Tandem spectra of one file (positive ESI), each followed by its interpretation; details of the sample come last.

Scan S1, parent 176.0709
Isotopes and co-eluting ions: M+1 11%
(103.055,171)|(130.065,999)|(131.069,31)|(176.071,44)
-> Level 2: Indole-3-acetic acid | C10H9NO2 | [M+H]+ | O=C(O)Cc1c[nH]c2ccccc12. Class: Indoles and derivatives. Observed at 230 s. Energy setting: 60.
Fragment ions: 103.055 C8H7+; 130.065 C9H8N+ indolylmethyl (quinolinium); 176.071 C10H10NO2+ precursor

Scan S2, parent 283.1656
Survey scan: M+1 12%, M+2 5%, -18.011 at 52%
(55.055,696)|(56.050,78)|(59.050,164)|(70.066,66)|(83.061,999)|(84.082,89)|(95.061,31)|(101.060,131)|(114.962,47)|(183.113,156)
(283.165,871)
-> Composition C14H23N2O4+; not identified further. Another ion of the same compound would help confirm this. Estimated probability 0.95. Observed at 166 s. Energy setting: 60.
Fragment ions: 55.055 C4H7+; 56.050 C3H6N+; 59.050 C3H7O+; 70.066 C4H8N+; 83.061 C4H7N2+; 84.082 C5H10N+; 101.060 C5H9O2+; 183.113 C9H15N2O2+; 283.165 C14H23N2O4+ precursor

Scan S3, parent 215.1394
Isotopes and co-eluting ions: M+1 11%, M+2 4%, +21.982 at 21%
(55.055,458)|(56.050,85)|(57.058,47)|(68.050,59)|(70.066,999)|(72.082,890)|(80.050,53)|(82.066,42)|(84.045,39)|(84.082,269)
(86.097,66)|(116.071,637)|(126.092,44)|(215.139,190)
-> Level 3: C10H18N2O3 | [M+H]+ | Valylproline or isomer | CC(C)C(N)C(=O)N1CCCC1C(=O)O Alternative with the same formula: H-Pro-Val-OH (CC(C)C(NC(=O)C1CCCN1)C(=O)O). Compound class: Organic acids and derivatives > Carboxylic acids and derivatives. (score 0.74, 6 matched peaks). Observed at 156 s. Energy setting: 60.
Fragment ions: 55.055 C4H7+; 70.066 C4H8N+; 72.082 C4H10N+; 84.045 C4H6NO+; 84.082 C5H10N+; 86.097 C5H12N+; 116.071 C5H10NO2+; 215.139 C10H19N2O3+ precursor

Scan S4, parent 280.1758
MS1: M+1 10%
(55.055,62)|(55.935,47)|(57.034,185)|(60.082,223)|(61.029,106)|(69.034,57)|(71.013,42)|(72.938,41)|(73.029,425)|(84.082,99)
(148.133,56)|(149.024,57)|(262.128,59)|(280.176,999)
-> Composition C12H26NO6+; not identified further. Estimated probability 0.91. Observed at 137 s. Energy setting: 60.
Fragment ions: 55.055 C4H7+; 57.034 C3H5O+; 60.082 C3H10N+; 61.029 C2H5O2+; 69.034 C4H5O+; 71.013 C3H3O2+; 73.029 C3H5O2+; 84.082 C5H10N+; 148.133 C7H18NO2+; 280.176 C12H26NO6+ precursor

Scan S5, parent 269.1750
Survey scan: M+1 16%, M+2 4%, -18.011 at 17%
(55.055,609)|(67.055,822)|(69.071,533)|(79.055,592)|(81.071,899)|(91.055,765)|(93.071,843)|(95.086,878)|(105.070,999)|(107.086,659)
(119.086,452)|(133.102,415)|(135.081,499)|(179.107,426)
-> Composition C15H25O4+; not identified further. Estimated probability 1.00. Observed at 189 s. Energy setting: 60.
Fragment ions: 55.055 C4H7+; 67.055 C5H7+; 69.071 C5H9+; 79.055 C6H7+; 81.071 C6H9+; 91.055 C7H7+; 93.071 C7H9+; 95.086 C7H11+; 105.070 C8H9+; 107.086 C8H11+; 119.086 C9H11+; 133.102 C10H13+; 135.081 C9H11O+; 179.107 C11H15O2+

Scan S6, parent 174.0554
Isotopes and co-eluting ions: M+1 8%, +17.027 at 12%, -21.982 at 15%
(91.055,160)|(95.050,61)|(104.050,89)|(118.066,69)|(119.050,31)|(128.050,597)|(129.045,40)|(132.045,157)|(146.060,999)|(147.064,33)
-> Composition C10H8NO2+; not identified further. Likely class: Indoles and derivatives. Estimated probability 1.00. Observed at 204 s. Energy setting: 60.
Possible structures for C10H9NO3 [M+H-H2O]+ (probability): (2-oxo-2,3-dihydro-1H-indol-3-yl)acetic acid, O=C(O)CC1C(O)=Nc2ccccc21: 0.30; something else: 0.70
Fragment ions: 91.055 C7H7+; 104.050 C7H6N+; 118.066 C8H8N+; 128.050 C9H6N+; 132.045 C8H6NO+; 146.060 C9H8NO+

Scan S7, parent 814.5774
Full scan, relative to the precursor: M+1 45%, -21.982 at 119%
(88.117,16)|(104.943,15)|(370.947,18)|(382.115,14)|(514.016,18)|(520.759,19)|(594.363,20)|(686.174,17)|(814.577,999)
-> Unknown. Observed at 202 s. Energy setting: 60.

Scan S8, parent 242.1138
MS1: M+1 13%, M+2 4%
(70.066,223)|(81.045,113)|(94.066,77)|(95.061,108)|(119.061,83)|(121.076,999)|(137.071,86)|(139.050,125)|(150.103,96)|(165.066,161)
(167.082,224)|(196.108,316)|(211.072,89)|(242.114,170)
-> Likely formula C10H15N3O4 ([M+H]+, ion C10H16N3O4+). Estimated probability 0.98. Observed at 82 s. Energy setting: 60.
Fragment ions: 70.066 C4H8N+; 81.045 C4H5N2+; 94.066 C6H8N+; 95.061 C5H7N2+; 119.061 C7H7N2+; 121.076 C7H9N2+; 137.071 C7H9N2O+; 139.050 C6H7N2O2+; 150.103 C8H12N3+; 165.066 C8H9N2O2+; 167.082 C8H11N2O2+; 196.108 C9H14N3O2+; 211.072 C9H11N2O4+; 242.114 C10H16N3O4+ precursor

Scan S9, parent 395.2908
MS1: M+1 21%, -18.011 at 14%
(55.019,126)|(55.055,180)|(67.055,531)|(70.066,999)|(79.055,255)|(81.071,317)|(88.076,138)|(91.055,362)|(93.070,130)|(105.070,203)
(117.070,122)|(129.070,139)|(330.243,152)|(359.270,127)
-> Ion formula probably C22H39N2O4+. Estimated probability 0.69. Observed at 231 s. Energy setting: 60.
Fragment ions: 55.019 C3H3O+; 55.055 C4H7+; 67.055 C5H7+; 70.066 C4H8N+; 79.055 C6H7+; 81.071 C6H9+; 88.076 C4H10NO+; 91.055 C7H7+; 93.070 C7H9+; 105.070 C8H9+; 117.070 C9H9+; 129.070 C10H9+

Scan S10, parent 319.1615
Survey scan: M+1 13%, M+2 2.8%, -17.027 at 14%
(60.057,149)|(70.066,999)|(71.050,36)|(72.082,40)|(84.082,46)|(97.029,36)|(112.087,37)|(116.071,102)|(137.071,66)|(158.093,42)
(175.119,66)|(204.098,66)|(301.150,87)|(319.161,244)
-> Likely formula C12H22N4O6 ([M+H]+, ion C12H23N4O6+). Likely class: Carboxylic acids and derivatives. Estimated probability 0.82. Observed at 76 s. Energy setting: 60.
Possible structures for C12H22N4O6 [M+H]+ (probability): Imidazolone A, NC(CCCN=C1NC(=O)C(CC(O)C(O)CO)N1)C(=O)O: 0.21; NC1=NC(CC(O)C(O)CO)C(=O)N1CCCC(N)C(=O)O: 0.10; NC(CCCN=C1NC(C(=O)O)CC(C(O)CO)N1)C(=O)O (in silico): 0.03; NC(CCCN=C1NCC(C(=O)C(O)C(O)CO)N1)C(=O)O (in silico): 0.03; something else: 0.63
Fragment ions: 70.066 C4H8N+; 72.082 C4H10N+; 84.082 C5H10N+; 116.071 C5H10NO2+; 137.071 C7H9N2O+; 158.093 C6H12N3O2+; 175.119 C6H15N4O2+; 319.161 C12H23N4O6+ precursor

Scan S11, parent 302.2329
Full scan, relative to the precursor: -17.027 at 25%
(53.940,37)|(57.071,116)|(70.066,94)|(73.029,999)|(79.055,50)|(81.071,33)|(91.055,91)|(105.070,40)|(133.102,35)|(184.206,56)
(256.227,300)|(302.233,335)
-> Composition C16H32NO4+; not identified further. Estimated probability 0.97. Observed at 253 s. Energy setting: 60.
Fragment ions: 57.071 C4H9+; 70.066 C4H8N+; 73.029 C3H5O2+; 79.055 C6H7+; 91.055 C7H7+; 105.070 C8H9+; 184.206 C12H26N+; 302.233 C16H32NO4+ precursor

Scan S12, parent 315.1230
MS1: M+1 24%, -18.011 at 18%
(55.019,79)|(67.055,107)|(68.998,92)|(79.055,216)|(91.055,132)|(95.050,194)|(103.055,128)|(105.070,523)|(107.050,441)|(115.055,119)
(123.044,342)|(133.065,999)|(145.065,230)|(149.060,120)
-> Likely formula C18H18O5 ([M+H]+, ion C18H19O5+). Estimated probability 0.81. Observed at 227 s. Energy setting: 60.
Possible structures for C18H18O5 [M+H]+ (probability): 5-Hydroxyenterolactone, O=C1OCC(Cc2cccc(O)c2)C1Cc1cc(O)cc(O)c1: 0.15; O=C1OCC(C(O)c2cccc(O)c2)C1Cc1cccc(O)c1: 0.05; 6-Hydroxyenterolactone, O=C1OCC(Cc2cccc(O)c2)C1Cc1cc(O)ccc1O: 0.04; 2-Hydroxyenterolactone, O=C1OCC(Cc2cccc(O)c2)C1Cc1cccc(O)c1O: 0.03; something else: 0.73
Fragment ions: 55.019 C3H3O+; 67.055 C5H7+; 68.998 C3HO2+; 79.055 C6H7+; 91.055 C7H7+; 95.050 C6H7O+; 103.055 C8H7+; 105.070 C8H9+; 107.050 C7H7O+; 115.055 C9H7+; 123.044 C7H7O2+; 133.065 C9H9O+; 145.065 C10H9O+; 149.060 C9H9O2+

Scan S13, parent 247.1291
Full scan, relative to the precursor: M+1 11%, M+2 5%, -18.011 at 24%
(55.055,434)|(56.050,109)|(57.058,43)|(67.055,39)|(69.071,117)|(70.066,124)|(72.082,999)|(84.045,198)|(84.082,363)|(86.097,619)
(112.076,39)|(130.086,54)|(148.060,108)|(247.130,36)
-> Likely formula C10H18N2O5 ([M+H]+, ion C10H19N2O5+). Likely class: Carboxylic acids and derivatives. Estimated probability 0.98. Observed at 151 s. Energy setting: 60.
Possible structures for C10H18N2O5 [M+H]+ (probability): gamma-glutamylvaline, CC(C)C(NC(=O)CCC(N)C(=O)O)C(=O)O: 0.07; Val-Glu, CC(C)C(N)C(=O)NC(CCC(=O)O)C(=O)O: 0.04; something else: 0.89
Fragment ions: 55.055 C4H7+; 56.050 C3H6N+; 69.071 C5H9+; 70.066 C4H8N+; 72.082 C4H10N+; 84.045 C4H6NO+; 84.082 C5H10N+; 86.097 C5H12N+; 130.086 C6H12NO2+; 148.060 C5H10NO4+; 247.130 C10H19N2O5+ precursor

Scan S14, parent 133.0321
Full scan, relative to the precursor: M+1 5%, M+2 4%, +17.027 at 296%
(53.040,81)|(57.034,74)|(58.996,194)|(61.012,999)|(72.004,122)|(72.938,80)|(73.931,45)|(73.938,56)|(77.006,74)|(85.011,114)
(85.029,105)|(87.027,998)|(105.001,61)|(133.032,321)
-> Likely formula C5H8O2S ([M+H]+, ion C5H9O2S+). Estimated probability 0.92. Observed at 135 s. Energy setting: 60.
Possible structures for C5H8O2S [M+H]+ (probability): 3-methylsulfanyloxolan-2-one, CSC1CCOC1=O: 0.42; something else: 0.58
Fragment ions: 53.040 C4H5+; 57.034 C3H5O+; 58.996 C2H3S+; 61.012 C2H5S+; 77.006 C2H5OS+; 85.011 C4H5S+; 85.029 C4H5O2+; 87.027 C4H7S+; 105.001 C3H5O2S+; 133.032 C5H9O2S+ precursor

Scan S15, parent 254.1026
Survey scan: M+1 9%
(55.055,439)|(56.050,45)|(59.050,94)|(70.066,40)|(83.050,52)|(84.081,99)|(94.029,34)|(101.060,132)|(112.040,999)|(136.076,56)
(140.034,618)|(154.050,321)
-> Composition C12H16NO5+; not identified further. Estimated probability 0.99. Observed at 170 s. Energy setting: 60.
Fragment ions: 55.055 C4H7+; 56.050 C3H6N+; 59.050 C3H7O+; 70.066 C4H8N+; 83.050 C5H7O+; 84.081 C5H10N+; 101.060 C5H9O2+; 112.040 C5H6NO2+; 136.076 C8H10NO+; 140.034 C6H6NO3+; 154.050 C7H8NO3+

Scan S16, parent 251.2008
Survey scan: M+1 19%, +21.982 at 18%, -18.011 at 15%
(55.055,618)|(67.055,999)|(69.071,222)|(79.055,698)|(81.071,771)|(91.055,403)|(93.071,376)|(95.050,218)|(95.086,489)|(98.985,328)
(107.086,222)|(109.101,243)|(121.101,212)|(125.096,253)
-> Composition C16H27O2+; not identified further. Likely class: Fatty Acyls. Estimated probability 1.00. Observed at 284 s. Energy setting: 60.
Fragment ions: 55.055 C4H7+; 67.055 C5H7+; 69.071 C5H9+; 79.055 C6H7+; 81.071 C6H9+; 91.055 C7H7+; 93.071 C7H9+; 95.050 C6H7O+; 95.086 C7H11+; 107.086 C8H11+; 109.101 C8H13+; 121.101 C9H13+; 125.096 C8H13O+

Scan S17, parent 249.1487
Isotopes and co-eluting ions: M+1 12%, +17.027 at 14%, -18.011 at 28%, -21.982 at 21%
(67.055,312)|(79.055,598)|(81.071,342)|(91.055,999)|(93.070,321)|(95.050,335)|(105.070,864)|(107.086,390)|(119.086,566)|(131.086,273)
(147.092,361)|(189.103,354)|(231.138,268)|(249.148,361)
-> C15H20O3, [M+H]+: Rupestonic acid or an isomer (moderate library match). C=C(C(=O)O)C1CCC(C)C2CC(=O)C(C)=C2C1. Belongs to Lipids and lipid-like molecules / Prenol lipids. Observed at 208 s. Energy setting: 60.
Fragment ions: 67.055 C5H7+; 79.055 C6H7+; 81.071 C6H9+; 91.055 C7H7+; 93.070 C7H9+; 95.050 C6H7O+; 105.070 C8H9+; 107.086 C8H11+; 119.086 C9H11+; 131.086 C10H11+; 249.148 C15H21O3+ precursor

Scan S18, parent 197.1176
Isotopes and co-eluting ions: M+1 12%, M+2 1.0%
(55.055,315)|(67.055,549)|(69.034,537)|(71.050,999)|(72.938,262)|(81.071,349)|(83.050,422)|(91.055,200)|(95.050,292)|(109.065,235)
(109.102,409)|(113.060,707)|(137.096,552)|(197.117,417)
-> Likely formula C11H16O3 ([M+H]+, ion C11H17O3+). Estimated probability 0.83. Observed at 219 s. Energy setting: 60.
Fragment ions: 55.055 C4H7+; 67.055 C5H7+; 69.034 C4H5O+; 71.050 C4H7O+; 81.071 C6H9+; 83.050 C5H7O+; 91.055 C7H7+; 95.050 C6H7O+; 109.065 C7H9O+; 109.102 C8H13+; 113.060 C6H9O2+; 137.096 C9H13O+; 197.117 C11H17O3+ precursor

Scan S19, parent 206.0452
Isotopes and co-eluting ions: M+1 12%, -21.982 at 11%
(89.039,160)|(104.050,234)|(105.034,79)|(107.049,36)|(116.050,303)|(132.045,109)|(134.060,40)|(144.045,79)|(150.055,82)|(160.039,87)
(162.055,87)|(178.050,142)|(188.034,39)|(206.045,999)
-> Composition C10H8NO4+; not identified further. Estimated probability 0.99. Observed at 168 s. Energy setting: 60.
Fragment ions: 89.039 C7H5+; 104.050 C7H6N+; 105.034 C7H5O+; 107.049 C7H7O+; 116.050 C8H6N+; 132.045 C8H6NO+; 134.060 C8H8NO+; 144.045 C9H6NO+; 150.055 C8H8NO2+; 160.039 C9H6NO2+; 162.055 C9H8NO2+; 178.050 C9H8NO3+; 188.034 C10H6NO3+; 206.045 C10H8NO4+ precursor

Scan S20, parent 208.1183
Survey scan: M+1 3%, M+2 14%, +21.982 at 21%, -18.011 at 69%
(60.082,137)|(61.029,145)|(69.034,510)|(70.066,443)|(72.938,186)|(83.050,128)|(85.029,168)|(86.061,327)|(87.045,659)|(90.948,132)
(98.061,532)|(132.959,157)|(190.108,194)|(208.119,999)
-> Composition C8H18NO5+; not identified further. Estimated probability 0.99. Observed at 84 s. Energy setting: 60.
Possible structures (probability): O=C(O)CCCNCC(O)C(O)CO as [M+H]+: 0.13; 4-(2,3,4-trihydroxybutylamino)butane-1,2,3-triol, OCC(O)C(O)CNCC(O)C(O)CO as [M+H-H2O]+: 0.03; something else: 0.84
Fragment ions: 60.082 C3H10N+; 61.029 C2H5O2+; 69.034 C4H5O+; 70.066 C4H8N+; 83.050 C5H7O+; 85.029 C4H5O2+; 86.061 C4H8NO+; 87.045 C4H7O2+; 98.061 C5H8NO+; 190.108 C8H16NO4+; 208.119 C8H18NO5+ precursor

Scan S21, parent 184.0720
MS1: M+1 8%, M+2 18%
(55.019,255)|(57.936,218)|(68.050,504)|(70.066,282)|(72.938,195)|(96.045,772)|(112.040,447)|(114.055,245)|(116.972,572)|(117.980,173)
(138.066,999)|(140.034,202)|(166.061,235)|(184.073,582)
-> Likely formula C7H9N3O3 ([M+H]+, ion C7H10N3O3+). Estimated probability 0.92. Observed at 105 s. Energy setting: 60.
Possible structures for C7H9N3O3 [M+H]+ (probability): Cc1nc(N)[nH]c(=O)c1CC(=O)O: 0.36; something else: 0.64
Fragment ions: 55.019 C3H3O+; 68.050 C4H6N+; 70.066 C4H8N+; 96.045 C5H6NO+; 112.040 C5H6NO2+; 114.055 C5H8NO2+; 138.066 C6H8N3O+; 140.034 C6H6NO3+; 166.061 C7H8N3O2+; 184.073 C7H10N3O3+ precursor

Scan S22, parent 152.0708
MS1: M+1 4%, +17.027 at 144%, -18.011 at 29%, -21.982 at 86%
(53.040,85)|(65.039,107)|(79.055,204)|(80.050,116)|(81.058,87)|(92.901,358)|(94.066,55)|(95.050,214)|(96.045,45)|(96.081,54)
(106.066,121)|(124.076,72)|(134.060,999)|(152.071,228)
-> Composition C8H10NO2+; not identified further. Estimated probability 1.00. Observed at 82 s. Energy setting: 60.
Fragment ions: 53.040 C4H5+; 65.039 C5H5+; 79.055 C6H7+; 80.050 C5H6N+; 94.066 C6H8N+; 95.050 C6H7O+; 96.045 C5H6NO+; 96.081 C6H10N+; 106.066 C7H8N+; 124.076 C7H10NO+; 134.060 C8H8NO+; 152.071 C8H10NO2+ precursor

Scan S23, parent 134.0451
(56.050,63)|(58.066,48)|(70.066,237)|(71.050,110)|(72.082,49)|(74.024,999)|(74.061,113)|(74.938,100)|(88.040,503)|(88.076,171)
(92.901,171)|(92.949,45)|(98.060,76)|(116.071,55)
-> Best structure, with high confidence: Aspartic acid, NC(CC(=O)O)C(=O)O (C4H7NO4, [M+H]+). Estimated probability 0.96. Observed at 78 s. Energy setting: 60.
Possible structures for C4H7NO4 [M+H]+ (probability): Aspartic acid, NC(CC(=O)O)C(=O)O: 0.96; something else: 0.04
Fragment ions: 56.050 C3H6N+; 74.024 C2H4NO2+; 88.040 C3H6NO2+

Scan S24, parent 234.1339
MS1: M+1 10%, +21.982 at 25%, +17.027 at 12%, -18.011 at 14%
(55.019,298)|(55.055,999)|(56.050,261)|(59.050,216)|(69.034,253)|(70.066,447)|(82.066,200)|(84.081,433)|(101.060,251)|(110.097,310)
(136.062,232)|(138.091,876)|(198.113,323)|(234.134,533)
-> Likely formula C10H19NO5 ([M+H]+, ion C10H20NO5+). Estimated probability 0.90. Observed at 149 s. Energy setting: 60.
Fragment ions: 55.019 C3H3O+; 55.055 C4H7+; 56.050 C3H6N+; 59.050 C3H7O+; 69.034 C4H5O+; 70.066 C4H8N+; 82.066 C5H8N+; 84.081 C5H10N+; 101.060 C5H9O2+; 110.097 C7H12N+; 136.062 C4H10NO4+; 138.091 C8H12NO+; 198.113 C10H16NO3+; 234.134 C10H20NO5+ precursor

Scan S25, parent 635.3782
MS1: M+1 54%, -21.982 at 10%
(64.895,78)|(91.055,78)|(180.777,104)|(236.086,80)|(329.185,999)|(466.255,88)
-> Not annotated. Observed at 249 s. Energy setting: 60.

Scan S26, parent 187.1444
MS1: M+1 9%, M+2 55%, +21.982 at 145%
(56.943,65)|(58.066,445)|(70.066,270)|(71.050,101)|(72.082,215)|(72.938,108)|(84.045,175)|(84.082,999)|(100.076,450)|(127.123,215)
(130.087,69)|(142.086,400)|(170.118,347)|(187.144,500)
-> Composition C9H19N2O2+; not identified further. Estimated probability 0.95. Observed at 78 s. Energy setting: 60.
Fragment ions: 58.066 C3H8N+; 70.066 C4H8N+; 71.050 C4H7O+; 72.082 C4H10N+; 84.045 C4H6NO+; 84.082 C5H10N+; 100.076 C5H10NO+; 127.123 C7H15N2+; 130.087 C6H12NO2+; 142.086 C7H12NO2+; 170.118 C9H16NO2+; 187.144 C9H19N2O2+ precursor

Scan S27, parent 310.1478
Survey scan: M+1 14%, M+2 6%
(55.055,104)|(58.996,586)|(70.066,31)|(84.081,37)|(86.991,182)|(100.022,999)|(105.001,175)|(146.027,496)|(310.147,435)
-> Unknown. Observed at 177 s. Energy setting: 60.

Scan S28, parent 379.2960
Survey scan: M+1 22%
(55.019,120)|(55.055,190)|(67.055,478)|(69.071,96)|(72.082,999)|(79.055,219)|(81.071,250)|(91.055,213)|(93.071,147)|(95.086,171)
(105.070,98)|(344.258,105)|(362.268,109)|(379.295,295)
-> Composition C22H39N2O3+; not identified further. Estimated probability 0.99. Observed at 227 s. Energy setting: 60.
Fragment ions: 55.019 C3H3O+; 55.055 C4H7+; 67.055 C5H7+; 69.071 C5H9+; 72.082 C4H10N+; 79.055 C6H7+; 81.071 C6H9+; 91.055 C7H7+; 93.071 C7H9+; 95.086 C7H11+; 105.070 C8H9+; 379.295 C22H39N2O3+ precursor

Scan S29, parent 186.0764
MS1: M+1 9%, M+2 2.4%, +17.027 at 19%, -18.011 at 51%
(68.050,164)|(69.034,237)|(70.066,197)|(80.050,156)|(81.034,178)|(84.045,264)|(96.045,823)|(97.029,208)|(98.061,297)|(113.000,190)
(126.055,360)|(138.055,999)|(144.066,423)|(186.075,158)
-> Composition C8H12NO4+; not identified further. Estimated probability 1.00. Observed at 90 s. Energy setting: 60.
Fragment ions: 68.050 C4H6N+; 69.034 C4H5O+; 70.066 C4H8N+; 80.050 C5H6N+; 81.034 C5H5O+; 84.045 C4H6NO+; 96.045 C5H6NO+; 97.029 C5H5O2+; 98.061 C5H8NO+; 126.055 C6H8NO2+; 138.055 C7H8NO2+; 144.066 C6H10NO3+; 186.075 C8H12NO4+ precursor

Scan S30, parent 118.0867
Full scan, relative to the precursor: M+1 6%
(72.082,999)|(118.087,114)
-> Composition C5H12NO2+; not identified further. Likely class: Carboxylic acids and derivatives. Estimated probability 1.00. Observed at 86 s. Energy setting: 60.
Fragment ions: 72.082 C4H10N+; 118.087 C5H12NO2+ precursor

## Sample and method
Source: Rattus norvegicus
Acquired on: Thermo Q Exactive Orbitrap
Preparation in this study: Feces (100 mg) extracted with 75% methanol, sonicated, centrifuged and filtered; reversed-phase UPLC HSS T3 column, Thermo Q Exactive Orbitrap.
Sample metadata: material: feces; treatment: normal saline (control); health: healthy control; duration: 2 weeks; concentration: 0.90%
Data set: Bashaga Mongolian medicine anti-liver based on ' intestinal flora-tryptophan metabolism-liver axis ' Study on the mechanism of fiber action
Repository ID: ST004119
